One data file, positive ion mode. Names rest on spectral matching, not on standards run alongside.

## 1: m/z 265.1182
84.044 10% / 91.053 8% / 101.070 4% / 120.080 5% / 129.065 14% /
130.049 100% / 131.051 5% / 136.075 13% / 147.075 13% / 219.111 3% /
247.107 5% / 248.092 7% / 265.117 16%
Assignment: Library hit: Phenylacetylglutamine; C13H16N2O4; [M+H]+; N=C(O)CCC(N=C(O)Cc1ccccc1)C(=O)O. Retention 2.6 min.
Peaks:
265.117 = precursor
248.092 = C13H14NO4+ (loss of NH3)
247.107 = C13H15N2O3+ (loss of H2O)
219.111 = C12H15N2O2+ (loss of CH2O2)
147.075 = C5H11N2O3+
136.075 = C8H10NO+ (piece *N=C(O)Cc1ccccc1)
130.049 = C5H8NO3+ (piece *C(CCC(=N)O)C(=O)O)
129.065 = C5H9N2O2+
101.070 = C4H9N2O+
91.053 = C7H7+ benzyl/tropylium
84.044 = C4H6NO+

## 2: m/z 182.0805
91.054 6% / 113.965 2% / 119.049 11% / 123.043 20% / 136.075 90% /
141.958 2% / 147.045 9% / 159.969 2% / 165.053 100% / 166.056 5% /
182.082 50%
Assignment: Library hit: Tyrosine; C9H11NO3; [M+H]+; NC(Cc1ccc(O)cc1)C(=O)O. Retention 0.6 min.
Peaks:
182.082 = precursor
165.053 = C9H9O3+ (loss of NH3)
136.075 = C8H10NO+ (loss of CH2O2)
123.043 = C7H7O2+ (loss of C2H5NO)
119.049 = C8H7O+ (loss of CH5NO2)
91.054 = C7H7+ (loss of C2H5NO3)

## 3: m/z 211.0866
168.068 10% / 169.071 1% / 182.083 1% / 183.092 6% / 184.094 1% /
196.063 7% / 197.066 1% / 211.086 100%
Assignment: Pyocyanin, C13H10N2O, [M+H]+, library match (level 2). SMILES Cn1c2cccc(=O)c-2nc2ccccc21. Retention 2.4 min.
Peaks:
211.086 = precursor
196.063 = C12H8N2O+•
183.092 = C12H11N2+ (loss of CO)
168.068 = C11H8N2+•

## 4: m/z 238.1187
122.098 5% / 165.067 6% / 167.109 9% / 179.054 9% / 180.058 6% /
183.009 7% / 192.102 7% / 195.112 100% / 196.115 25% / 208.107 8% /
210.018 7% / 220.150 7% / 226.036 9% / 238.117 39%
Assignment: Composition C11H16N3O3+; not identified further. Another ion of the same compound would help confirm this. Retention 2.0 min.
Peaks:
238.117 = precursor
208.107 = C10H14N3O2+ (loss of CH2O)
195.112 = C10H15N2O2+ (loss of HNCO)

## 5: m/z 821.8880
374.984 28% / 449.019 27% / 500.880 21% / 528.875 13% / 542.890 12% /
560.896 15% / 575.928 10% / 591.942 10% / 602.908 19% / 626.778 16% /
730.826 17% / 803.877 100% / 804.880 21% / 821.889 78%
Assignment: Formula C19H26I3N3O9, ion [M+H]+. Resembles Iohexol (CC(=O)N(CC(O)CO)c1c(I)c(C(=O)NCC(O)CO)c(I)c(C(=O)NCC(O)CO)c1I) but not peak for peak; possibly an isomer. Retention 2.1 min.

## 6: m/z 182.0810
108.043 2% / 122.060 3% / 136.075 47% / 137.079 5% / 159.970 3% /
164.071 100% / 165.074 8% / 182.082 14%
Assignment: Likely formula C9H11NO3 ([M+H]+, ion C9H12NO3+). Retention 2.4 min.
Peaks:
182.082 = precursor
164.071 = C9H10NO2+ (loss of H2O)
136.075 = C8H10NO+ (loss of CH2O2)

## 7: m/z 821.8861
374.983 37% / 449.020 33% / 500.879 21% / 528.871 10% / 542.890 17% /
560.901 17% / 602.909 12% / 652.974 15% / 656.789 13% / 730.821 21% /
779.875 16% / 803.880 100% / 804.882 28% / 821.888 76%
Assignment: Tentative: Iohexol (C19H26I3N3O9, [M+H]+), CC(=O)N(CC(O)CO)c1c(I)c(C(=O)NCC(O)CO)c(I)c(C(=O)NCC(O)CO)c1I, or a close isomer. Retention 1.5 min.

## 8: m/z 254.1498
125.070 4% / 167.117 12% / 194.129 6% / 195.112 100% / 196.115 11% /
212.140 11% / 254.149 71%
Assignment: Likely formula C12H19N3O3 ([M+H]+, ion C12H20N3O3+). Retention 2.3 min.
Peaks:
254.149 = precursor
212.140 = C10H18N3O2+ (loss of C2H2O)
195.112 = C10H15N2O2+ (loss of C2H5NO)
194.129 = C10H16N3O+ (loss of C2H4O2)
167.117 = C9H15N2O+ (loss of C3H5NO2)
125.070 = C6H9N2O+
Ranked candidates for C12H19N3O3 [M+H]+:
0.22 CC(=O)NCCCC1NC(=O)C2CCCN2C1=O (in silico)
0.78 not listed

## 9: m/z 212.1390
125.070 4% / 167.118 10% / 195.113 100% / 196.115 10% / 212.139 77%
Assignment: Composition C10H18N3O2+; not identified further. Retention 0.6 min.
Peaks:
212.139 = precursor
195.113 = C10H15N2O2+ (loss of NH3)
167.118 = C9H15N2O+ (loss of CH3NO)
125.070 = C6H9N2O+ (loss of C4H9NO)

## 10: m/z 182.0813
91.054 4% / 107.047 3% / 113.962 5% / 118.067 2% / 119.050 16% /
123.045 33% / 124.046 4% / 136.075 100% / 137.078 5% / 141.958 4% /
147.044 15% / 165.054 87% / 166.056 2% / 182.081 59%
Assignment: Neutral formula C9H11NO3 ([M+H]+); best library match Tyrosine, SMILES NC(Cc1ccc(O)cc1)C(=O)O. Retention 0.6 min.
Peaks:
182.081 = precursor
165.054 = C9H9O3+ (loss of NH3)
147.044 = C9H7O2+ (loss of H2O + NH3)
136.075 = C8H10NO+ (loss of CH2O2)
91.054 = C7H7+ (loss of C2H5NO3)

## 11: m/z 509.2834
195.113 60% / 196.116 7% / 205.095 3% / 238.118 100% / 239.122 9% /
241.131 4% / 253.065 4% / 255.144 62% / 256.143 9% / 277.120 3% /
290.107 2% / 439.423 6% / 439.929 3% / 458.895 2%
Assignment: Composition C22H37N8O6+; not identified further. Retention 2.2 min.
Peaks:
256.143 = C15H18N3O+
255.144 = C11H19N4O3+
238.118 = C11H16N3O3+
195.113 = C10H15N2O2+

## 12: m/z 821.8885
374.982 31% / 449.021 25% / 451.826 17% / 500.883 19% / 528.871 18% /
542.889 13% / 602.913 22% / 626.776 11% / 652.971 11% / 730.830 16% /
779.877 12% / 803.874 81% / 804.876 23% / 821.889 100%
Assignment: Level 4: . Retention 1.5 min.

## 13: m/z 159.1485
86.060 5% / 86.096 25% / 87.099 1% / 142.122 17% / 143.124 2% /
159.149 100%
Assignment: [M+H]+, C8H18N2O, CCC(=O)NCCCCCN, C3:0 Cadaverine [level 2]. Retention 0.6 min.
Peaks:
159.149 = precursor
142.122 = C8H16NO+ (loss of NH3)
86.096 = C5H12N+ (piece *CCCCCN)
86.060 = C4H8NO+ (piece *CNC(=O)CC)

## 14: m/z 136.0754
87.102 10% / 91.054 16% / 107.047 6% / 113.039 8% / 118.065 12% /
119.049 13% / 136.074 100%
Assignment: Composition C8H10NO+; not identified further. May be an in-source fragment. Retention 0.6 min.
Peaks:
136.074 = precursor
119.049 = C8H7O+ (loss of NH3)
118.065 = C8H8N+ (loss of H2O)
91.054 = C7H7+ (loss of CH3NO)

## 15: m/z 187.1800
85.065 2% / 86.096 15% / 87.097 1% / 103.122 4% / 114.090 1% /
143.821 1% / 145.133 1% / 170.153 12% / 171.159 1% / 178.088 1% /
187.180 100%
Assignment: Likely formula C10H22N2O ([M+H]+, ion C10H23N2O+). Retention 2.5 min.
Peaks:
187.180 = precursor
170.153 = C10H20NO+ (loss of NH3)
145.133 = C7H17N2O+ (loss of C3H6)
103.122 = C5H15N2+ (loss of C5H8O)
86.096 = C5H12N+
85.065 = C5H9O+
Ranked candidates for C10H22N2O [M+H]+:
0.06 C5:0 Cadaverine, CCCCC(=O)NCCCCCN (in silico)
0.05 N-(5-aminopentyl)-3-methylbutanamide, CC(C)CC(=O)NCCCCCN (in silico)
0.89 not listed

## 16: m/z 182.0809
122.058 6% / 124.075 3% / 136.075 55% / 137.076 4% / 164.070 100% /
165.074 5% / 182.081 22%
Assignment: Composition C9H12NO3+; not identified further. Retention 2.5 min.
Peaks:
182.081 = precursor
164.070 = C9H10NO2+ (loss of H2O)
136.075 = C8H10NO+ (loss of CH2O2)

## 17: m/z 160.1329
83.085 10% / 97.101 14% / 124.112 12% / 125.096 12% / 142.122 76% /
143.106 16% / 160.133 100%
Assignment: C8H17NO2, seen as [M+H]+. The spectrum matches Pregabalin, CC(C)CC(CN)CC(=O)O (MSI level 2). Retention 2.4 min.
Peaks:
160.133 = precursor
143.106 = C8H15O2+ (loss of NH3)
142.122 = C8H16NO+ (loss of H2O)
125.096 = C8H13O+ (loss of H2O + NH3)
124.112 = C8H14N+ (loss of 2 H2O)
97.101 = C7H13+ (loss of CH5NO2)
83.085 = C6H11+ (loss of C2H7NO2)

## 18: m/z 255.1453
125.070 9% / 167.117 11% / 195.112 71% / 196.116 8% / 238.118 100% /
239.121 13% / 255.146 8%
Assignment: Likely formula C11H18N4O3 ([M+H]+, ion C11H19N4O3+). Retention 2.0 min.
Peaks:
255.146 = precursor
238.118 = C11H16N3O3+ (loss of NH3)
195.112 = C10H15N2O2+ (loss of CH4N2O)
167.117 = C9H15N2O+ (loss of C2H4N2O2)
125.070 = C6H9N2O+
Ranked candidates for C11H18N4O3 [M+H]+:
0.22 NC(=O)NCCCC1NC(=O)C2CCCN2C1=O (in silico)
0.78 not listed

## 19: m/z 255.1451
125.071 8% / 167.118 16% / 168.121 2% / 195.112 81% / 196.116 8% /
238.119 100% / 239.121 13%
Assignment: Composition C11H19N4O3+; not identified further. Retention 2.1 min.
Peaks:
238.119 = C11H16N3O3+ (loss of NH3)
195.112 = C10H15N2O2+ (loss of CH4N2O)
167.118 = C9H15N2O+ (loss of C2H4N2O2)
125.071 = C6H9N2O+

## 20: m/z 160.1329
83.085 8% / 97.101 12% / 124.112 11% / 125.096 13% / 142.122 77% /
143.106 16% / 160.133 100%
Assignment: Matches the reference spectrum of Pregabalin. Formula C8H17NO2, ion [M+H]+, structure OC(=O)CC(CN)CC(C)C. Retention 2.4 min.
Peaks:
160.133 = precursor
143.106 = C8H15O2+ (loss of NH3)
142.122 = C8H16NO+ (loss of H2O)
125.096 = C8H13O+ (loss of H2O + NH3)
124.112 = C8H14N+ (loss of 2 H2O)
97.101 = C7H13+ (loss of CH5NO2)
83.085 = C6H11+ (loss of C2H7NO2)

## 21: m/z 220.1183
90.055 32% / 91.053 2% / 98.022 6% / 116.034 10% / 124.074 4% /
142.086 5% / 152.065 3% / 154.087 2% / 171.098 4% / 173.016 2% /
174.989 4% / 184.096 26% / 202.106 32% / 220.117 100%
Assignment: [M+H]+, C9H17NO5, CC(C)(CO)C(O)C(=O)NCCC(=O)O, pantothenic acid [level 2]. Retention 2.0 min.
Peaks:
220.117 = precursor
202.106 = C9H16NO4+ (loss of H2O)
184.096 = C9H14NO3+ (loss of 2 H2O)
142.086 = C7H12NO2+ (loss of C2H6O3)
116.034 = C4H6NO3+ (piece *C(=O)NCCC(=O)O)
90.055 = C3H8NO2+

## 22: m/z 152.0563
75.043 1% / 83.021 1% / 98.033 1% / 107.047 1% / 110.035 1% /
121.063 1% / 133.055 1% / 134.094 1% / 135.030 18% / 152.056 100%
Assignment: Composition C5H6N5O+; not identified further. Retention 0.5 min.
Peaks:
152.056 = precursor
135.030 = C5H3N4O+ (loss of NH3)
110.035 = C4H4N3O+ (loss of CH2N2)

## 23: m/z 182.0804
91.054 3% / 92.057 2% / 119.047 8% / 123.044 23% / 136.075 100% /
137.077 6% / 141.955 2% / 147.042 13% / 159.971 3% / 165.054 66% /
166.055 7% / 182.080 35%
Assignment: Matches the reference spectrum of Tyrosine. Formula C9H11NO3, ion [M+H]+, structure NC(Cc1ccc(O)cc1)C(=O)O. Retention 0.6 min.
Peaks:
182.080 = precursor
165.054 = C9H9O3+ (loss of NH3)
136.075 = C8H10NO+ (loss of CH2O2)
123.044 = C7H7O2+ (loss of C2H5NO)
91.054 = C7H7+ (loss of C2H5NO3)

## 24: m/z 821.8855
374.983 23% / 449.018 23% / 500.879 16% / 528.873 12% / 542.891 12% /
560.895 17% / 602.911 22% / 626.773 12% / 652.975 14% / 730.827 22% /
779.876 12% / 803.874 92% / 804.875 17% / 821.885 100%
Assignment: Precursor ion composition ; no structure assigned. Retention 1.6 min.

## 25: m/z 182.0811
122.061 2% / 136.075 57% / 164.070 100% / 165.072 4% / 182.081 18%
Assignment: Composition C9H12NO3+; not identified further. Retention 2.4 min.
Peaks:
182.081 = precursor
164.070 = C9H10NO2+ (loss of H2O)
136.075 = C8H10NO+ (loss of CH2O2)

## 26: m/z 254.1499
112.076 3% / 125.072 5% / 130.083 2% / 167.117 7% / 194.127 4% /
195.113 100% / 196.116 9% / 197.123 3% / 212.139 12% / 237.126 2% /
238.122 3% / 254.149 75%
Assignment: Likely formula C12H19N3O3 ([M+H]+, ion C12H20N3O3+). Retention 2.3 min.
Peaks:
254.149 = precursor
212.139 = C10H18N3O2+ (loss of C2H2O)
195.113 = C10H15N2O2+ (loss of C2H5NO)
167.117 = C9H15N2O+ (loss of C3H5NO2)
Ranked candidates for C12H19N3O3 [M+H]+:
0.22 CC(=O)NCCCC1NC(=O)C2CCCN2C1=O (in silico)
0.78 not listed

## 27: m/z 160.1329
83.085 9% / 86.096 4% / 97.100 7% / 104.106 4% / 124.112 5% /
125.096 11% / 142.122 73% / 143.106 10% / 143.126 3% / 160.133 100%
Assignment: [M+H]+ of Pregabalin (C8H17NO2); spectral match. CC(C)CC(CN)CC(=O)O. Retention 2.4 min.
Peaks:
160.133 = precursor
143.106 = C8H15O2+ (loss of NH3)
142.122 = C8H16NO+ (loss of H2O)
125.096 = C8H13O+ (loss of H2O + NH3)
124.112 = C8H14N+ (loss of 2 H2O)
97.100 = C7H13+ (loss of CH5NO2)
83.085 = C6H11+ (loss of C2H7NO2)

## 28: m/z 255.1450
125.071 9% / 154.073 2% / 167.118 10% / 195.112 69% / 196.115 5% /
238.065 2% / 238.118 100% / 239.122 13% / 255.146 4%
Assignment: Likely formula C11H18N4O3 ([M+H]+, ion C11H19N4O3+). Retention 2.0 min.
Peaks:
255.146 = precursor
238.118 = C11H16N3O3+ (loss of NH3)
195.112 = C10H15N2O2+ (loss of CH4N2O)
167.118 = C9H15N2O+ (loss of C2H4N2O2)
125.071 = C6H9N2O+
Ranked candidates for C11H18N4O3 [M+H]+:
0.22 NC(=O)NCCCC1NC(=O)C2CCCN2C1=O (in silico)
0.78 not listed

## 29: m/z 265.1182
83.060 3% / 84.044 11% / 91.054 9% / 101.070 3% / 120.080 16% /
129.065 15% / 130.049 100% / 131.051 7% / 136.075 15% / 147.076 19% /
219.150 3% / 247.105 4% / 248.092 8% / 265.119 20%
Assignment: Putatively Phenylacetylglutamine (C13H16N2O4, [M+H]+): N=C(O)CCC(N=C(O)Cc1ccccc1)C(=O)O. Retention 2.6 min.
Peaks:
265.119 = precursor
248.092 = C13H14NO4+ (loss of NH3)
147.076 = C5H11N2O3+
136.075 = C8H10NO+ (piece *N=C(O)Cc1ccccc1)
130.049 = C5H8NO3+ (piece *C(CCC(=N)O)C(=O)O)
129.065 = C5H9N2O2+
101.070 = C4H9N2O+
91.054 = C7H7+ benzyl/tropylium
84.044 = C4H6NO+
83.060 = C4H7N2+

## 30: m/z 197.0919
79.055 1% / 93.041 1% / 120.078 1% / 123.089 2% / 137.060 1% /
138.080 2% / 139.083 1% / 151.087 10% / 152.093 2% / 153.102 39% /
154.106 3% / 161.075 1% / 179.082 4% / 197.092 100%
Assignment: Composition C9H13N2O3+; not identified further. Another ion of the same compound would help confirm this. Retention 2.5 min.
Peaks:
197.092 = precursor
179.082 = C9H11N2O2+ (loss of H2O)
153.102 = C8H13N2O+ (loss of CO2)

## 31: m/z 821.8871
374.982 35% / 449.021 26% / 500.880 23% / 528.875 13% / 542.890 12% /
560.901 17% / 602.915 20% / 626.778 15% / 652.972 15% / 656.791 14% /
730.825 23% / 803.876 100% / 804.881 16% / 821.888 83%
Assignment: Tentative: Iohexol (C19H26I3N3O9, [M+H]+), N(CC(O)CO)(C(C)=O)c1c(I)c(C(=O)NCC(O)CO)c(I)c(C(=O)NCC(O)CO)c1I, or a close isomer. Retention 2.1 min.

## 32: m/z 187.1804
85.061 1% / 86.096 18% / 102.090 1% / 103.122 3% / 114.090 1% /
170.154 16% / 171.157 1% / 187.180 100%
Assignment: Likely formula C10H22N2O ([M+H]+, ion C10H23N2O+). Retention 2.4 min.
Peaks:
187.180 = precursor
170.154 = C10H20NO+ (loss of NH3)
103.122 = C5H15N2+ (loss of C5H8O)
102.090 = C5H12NO+ (loss of C5H11N)
86.096 = C5H12N+
Ranked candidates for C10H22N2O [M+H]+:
0.06 C5:0 Cadaverine, CCCCC(=O)NCCCCCN (in silico)
0.05 N-(5-aminopentyl)-3-methylbutanamide, CC(C)CC(=O)NCCCCCN (in silico)
0.89 not listed

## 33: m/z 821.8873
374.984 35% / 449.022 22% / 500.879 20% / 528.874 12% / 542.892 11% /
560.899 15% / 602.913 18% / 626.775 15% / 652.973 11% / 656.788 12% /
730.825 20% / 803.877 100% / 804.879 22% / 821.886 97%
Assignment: Tentative: Iohexol (C19H26I3N3O9, [M+H]+), CC(=O)N(CC(O)CO)c1c(I)c(C(=O)NCC(O)CO)c(I)c(C(=O)NCC(O)CO)c1I, or a close isomer. Retention 2.1 min.

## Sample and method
Species: Homo sapiens
MS platform: maXis impact HD
This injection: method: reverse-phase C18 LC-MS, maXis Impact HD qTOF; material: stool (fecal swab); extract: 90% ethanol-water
Data set: American Gut Phase 1 - Metabolomics
